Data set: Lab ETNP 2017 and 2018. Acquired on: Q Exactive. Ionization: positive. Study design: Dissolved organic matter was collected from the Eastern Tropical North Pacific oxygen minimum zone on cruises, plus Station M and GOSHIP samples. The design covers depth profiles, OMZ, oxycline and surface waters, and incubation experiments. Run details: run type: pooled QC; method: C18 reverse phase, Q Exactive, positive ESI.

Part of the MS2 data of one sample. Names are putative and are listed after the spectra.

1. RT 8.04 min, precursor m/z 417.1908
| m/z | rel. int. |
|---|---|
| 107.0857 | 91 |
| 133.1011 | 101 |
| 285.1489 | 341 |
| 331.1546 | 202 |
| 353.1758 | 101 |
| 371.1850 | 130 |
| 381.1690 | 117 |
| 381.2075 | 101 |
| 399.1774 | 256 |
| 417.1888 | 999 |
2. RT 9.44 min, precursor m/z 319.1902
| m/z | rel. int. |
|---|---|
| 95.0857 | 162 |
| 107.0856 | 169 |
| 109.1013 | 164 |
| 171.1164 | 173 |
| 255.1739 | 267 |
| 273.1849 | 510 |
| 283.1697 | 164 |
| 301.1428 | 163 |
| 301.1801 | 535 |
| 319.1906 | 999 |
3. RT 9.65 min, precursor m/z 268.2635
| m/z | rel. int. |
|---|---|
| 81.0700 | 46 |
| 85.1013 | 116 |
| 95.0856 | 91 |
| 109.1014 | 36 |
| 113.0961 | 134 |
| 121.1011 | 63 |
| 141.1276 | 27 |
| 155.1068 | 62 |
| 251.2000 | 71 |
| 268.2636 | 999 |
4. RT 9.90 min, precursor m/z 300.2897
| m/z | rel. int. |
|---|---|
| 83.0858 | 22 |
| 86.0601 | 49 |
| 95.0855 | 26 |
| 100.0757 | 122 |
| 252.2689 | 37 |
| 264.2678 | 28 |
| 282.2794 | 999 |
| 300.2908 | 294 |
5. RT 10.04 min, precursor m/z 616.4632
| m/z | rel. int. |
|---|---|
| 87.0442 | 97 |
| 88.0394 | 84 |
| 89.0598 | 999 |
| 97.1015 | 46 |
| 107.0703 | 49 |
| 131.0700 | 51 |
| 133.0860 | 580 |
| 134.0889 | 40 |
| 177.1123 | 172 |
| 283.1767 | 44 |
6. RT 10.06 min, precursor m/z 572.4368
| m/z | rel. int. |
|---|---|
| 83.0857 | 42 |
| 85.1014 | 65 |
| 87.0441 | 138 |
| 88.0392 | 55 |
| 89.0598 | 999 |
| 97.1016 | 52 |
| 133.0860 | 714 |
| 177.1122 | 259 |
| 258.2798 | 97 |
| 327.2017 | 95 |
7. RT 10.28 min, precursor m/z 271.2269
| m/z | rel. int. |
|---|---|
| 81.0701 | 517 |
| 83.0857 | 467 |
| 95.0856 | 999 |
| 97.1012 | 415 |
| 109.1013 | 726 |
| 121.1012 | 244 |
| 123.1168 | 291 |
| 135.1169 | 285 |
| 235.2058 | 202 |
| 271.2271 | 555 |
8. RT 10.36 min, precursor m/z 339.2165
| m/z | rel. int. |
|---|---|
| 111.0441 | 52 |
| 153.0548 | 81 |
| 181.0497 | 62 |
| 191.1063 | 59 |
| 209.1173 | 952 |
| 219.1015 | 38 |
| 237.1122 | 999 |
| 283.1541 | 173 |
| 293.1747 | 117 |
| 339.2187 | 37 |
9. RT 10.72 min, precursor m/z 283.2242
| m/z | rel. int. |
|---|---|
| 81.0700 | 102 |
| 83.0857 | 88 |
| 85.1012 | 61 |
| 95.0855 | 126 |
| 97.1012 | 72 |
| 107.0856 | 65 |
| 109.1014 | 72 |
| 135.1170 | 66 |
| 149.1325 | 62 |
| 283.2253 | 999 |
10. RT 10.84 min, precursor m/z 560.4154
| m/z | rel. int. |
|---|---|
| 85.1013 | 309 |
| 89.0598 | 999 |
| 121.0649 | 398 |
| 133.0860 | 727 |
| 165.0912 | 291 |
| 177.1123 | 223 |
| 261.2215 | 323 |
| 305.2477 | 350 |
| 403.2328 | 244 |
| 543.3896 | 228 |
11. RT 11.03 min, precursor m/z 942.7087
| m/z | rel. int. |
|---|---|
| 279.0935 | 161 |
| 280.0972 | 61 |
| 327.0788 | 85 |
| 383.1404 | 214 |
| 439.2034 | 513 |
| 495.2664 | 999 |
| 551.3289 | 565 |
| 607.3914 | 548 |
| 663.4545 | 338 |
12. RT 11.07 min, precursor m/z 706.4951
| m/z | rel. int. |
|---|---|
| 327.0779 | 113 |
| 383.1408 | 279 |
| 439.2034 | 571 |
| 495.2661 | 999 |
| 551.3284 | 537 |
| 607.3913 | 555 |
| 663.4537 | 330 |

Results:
1 (417.1908): The ion is C23H29O7+.
Annotated peaks: 417.1888: C23H29O7+ (precursor); 381.1690: C23H25O5+ (2 H2O lost); 371.1850: C22H27O5+ (CH2O2 lost); 353.1758: C22H25O4+ (CH2O2 + H2O lost); 331.1546: C19H23O5+ (C4H6O2 lost); 285.1489: C18H21O3+; 133.1011: C10H13+; 107.0857: C8H11+
2 (319.1902): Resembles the [M+H]+ spectrum of 3,8,12,16-tetramethyl-7,18-dioxatricyclo[13.3.0.06,8]octadeca-2,11,15-trien-17-one (CC1=CCCC2(C)OC2CCC(C)=CC2OC(=O)C(C)=C2CC1, m/z 317.2111); the precursor differs by +O -CH2. Ion C19H27O4+, neutral C19H26O4. The link is tentative.
Annotated peaks: 319.1906: C19H27O4+ (precursor); 301.1801: C19H25O3+ (H2O lost); 283.1697: C19H23O2+ (2 H2O lost); 273.1849: C18H25O2+ (CH2O2 lost); 255.1739: C18H23O+ (CH2O2 + H2O lost); 171.1164: C13H15+; 109.1013: C8H13+; 107.0856: C8H11+; 95.0857: C7H11+
3 (268.2635): The ion is C17H34NO+. This ion alone may not settle the call.
Annotated peaks: 268.2636: C17H34NO+ (precursor); 141.1276: C9H17O+; 121.1011: C9H13+; 113.0961: C7H13O+; 109.1014: C8H13+; 95.0856: C7H11+; 85.1013: C6H13+; 81.0700: C6H9+
4 (300.2897): [M+H]+ of SPB 18:1;O2, C18H37NO2; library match, given at the level the spectrum supports. Belongs to sphingoid base.
Annotated peaks: 300.2908: C18H38NO2+ (precursor); 282.2794: C18H36NO+ (H2O lost); 264.2678: C18H34N+ (2 H2O lost); 252.2689: C17H34N+ (CH4O2 lost); 95.0855: C7H11+; 83.0858: C6H11+
5 (616.4632): The ion is C30H66NO11+. Likely class: Organooxygen compounds. (p = 0.99).
Annotated peaks: 177.1123: C8H17O4+; 133.0860: C6H13O3+; 131.0700: C6H11O3+; 107.0703: C4H11O3+; 97.1015: C7H13+; 89.0598: C4H9O2+; 87.0442: C4H7O2+
6 (572.4368): The ion is C28H62NO10+. (p = 0.99).
Annotated peaks: 327.2017: C14H31O8+; 258.2798: C16H36NO+; 177.1122: C8H17O4+; 133.0860: C6H13O3+; 97.1016: C7H13+; 89.0598: C4H9O2+; 87.0441: C4H7O2+; 85.1014: C6H13+; 83.0857: C6H11+
7 (271.2269): Ion C16H31O3+, likely [M+H]+ of C16H30O3; structure open. (p = 0.90).
Annotated peaks: 271.2271: C16H31O3+ (precursor); 235.2058: C16H27O+ (2 H2O lost); 135.1169: C10H15+; 123.1168: C9H15+; 121.1012: C9H13+; 109.1013: C8H13+; 97.1012: C7H13+; 95.0856: C7H11+; 83.0857: C6H11+; 81.0701: C6H9+
8 (339.2165): Ion C19H31O5+, likely [M+H]+ of C19H30O5; structure open. Likely class: Carboxylic acids and derivatives. (p = 0.96).
Annotated peaks: 339.2187: C19H31O5+ (precursor); 293.1747: C17H25O4+ (C2H6O lost); 283.1541: C15H23O5+ (C4H8 lost); 237.1122: C13H17O4+; 209.1173: C12H17O3+; 191.1063: C12H15O2+; 181.0497: C9H9O4+; 153.0548: C8H9O3+; 111.0441: C6H7O2+
9 (283.2242): Ion C15H32NaO3+, likely [M+Na]+ of C15H32O3; structure open. This ion alone may not settle the call. (p = 0.90).
Annotated peaks: 283.2253: C15H32NaO3+ (precursor); 149.1325: C11H17+; 135.1170: C10H15+; 109.1014: C8H13+; 107.0856: C8H11+; 97.1012: C7H13+; 95.0855: C7H11+; 85.1012: C6H13+; 83.0857: C6H11+; 81.0700: C6H9+
10 (560.4154): Ion C30H58NO8+, likely [M+NH4]+ of C30H54O8; structure open. (p = 0.99).
Annotated peaks: 543.3896: C30H55O8+ (NH3 lost); 403.2328: C20H35O8+; 305.2477: C20H33O2+; 261.2215: C18H29O+; 165.0912: C10H13O2+; 121.0649: C8H9O+; 85.1013: C6H13+
11 (942.7087): No annotation.
12 (706.4951): No confident match or formula.
